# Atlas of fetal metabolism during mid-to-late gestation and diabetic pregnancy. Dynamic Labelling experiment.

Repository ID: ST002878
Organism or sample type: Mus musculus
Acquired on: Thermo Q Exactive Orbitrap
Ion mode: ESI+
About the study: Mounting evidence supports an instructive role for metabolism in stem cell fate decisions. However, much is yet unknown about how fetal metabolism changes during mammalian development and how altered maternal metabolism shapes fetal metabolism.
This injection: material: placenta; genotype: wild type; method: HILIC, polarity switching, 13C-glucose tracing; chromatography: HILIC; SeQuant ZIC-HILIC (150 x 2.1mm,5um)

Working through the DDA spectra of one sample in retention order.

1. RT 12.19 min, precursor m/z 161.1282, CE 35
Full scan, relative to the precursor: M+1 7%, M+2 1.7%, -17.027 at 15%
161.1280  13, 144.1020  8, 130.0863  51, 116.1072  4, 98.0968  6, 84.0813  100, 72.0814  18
Level 2: N-Methyllysine | C7H16N2O2 | [M+H]+ | CNCCCCC(N)C(=O)O. Belongs to Carboxylic acids and derivatives.
Peak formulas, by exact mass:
- 84.0813: C5H10N+ (C2H7NO2 lost)
- 98.0968: C6H12N+ (CH5NO2 lost)
- 116.1072: C6H14NO+ (CH3NO lost)
- 130.0863: C6H12NO2+ (CH5N lost)
- 144.1020: C7H14NO2+ (NH3 lost)
- 161.1280: C7H17N2O2+ (precursor)

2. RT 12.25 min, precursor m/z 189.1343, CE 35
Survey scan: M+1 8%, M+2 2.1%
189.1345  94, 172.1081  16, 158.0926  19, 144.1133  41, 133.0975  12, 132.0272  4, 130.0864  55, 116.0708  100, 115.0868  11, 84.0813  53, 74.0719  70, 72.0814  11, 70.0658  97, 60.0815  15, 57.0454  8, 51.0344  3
Formula C7H16N4O2, ion [M+H]+. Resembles Targinine (N=C(NC)NCCCC(N)C(=O)O) but not peak for peak; possibly an isomer. Compound class: Organic acids and derivatives > Carboxylic acids and derivatives.
Peak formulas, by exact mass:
- 57.0454: C2H5N2+
- 70.0658: C4H8N+
- 72.0814: C4H10N+
- 115.0868: C5H11N2O+ (C2H6N2O lost)
- 116.0708: C5H10NO2+ (C2H7N3 lost)
- 133.0975: C5H13N2O2+ (C2H4N2 lost)
- 144.1133: C6H14N3O+ (CH3NO lost)
- 158.0926: C6H12N3O2+ (CH5N lost)
- 172.1081: C7H14N3O2+ (NH3 lost)
- 189.1345: C7H17N4O2+ (precursor)

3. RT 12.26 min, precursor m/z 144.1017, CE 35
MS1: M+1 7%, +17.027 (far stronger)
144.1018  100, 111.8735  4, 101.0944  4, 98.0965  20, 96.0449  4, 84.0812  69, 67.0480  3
Ion formula C7H14NO2+; adduct and structure open. Confidence 0.99.
Peak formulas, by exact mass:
- 84.0812: C5H10N+ (C2H4O2 lost)
- 96.0449: C5H6NO+ (C2H8O lost)
- 98.0965: C6H12N+ (CH2O2 lost)
- 144.1018: C7H14NO2+ (precursor)
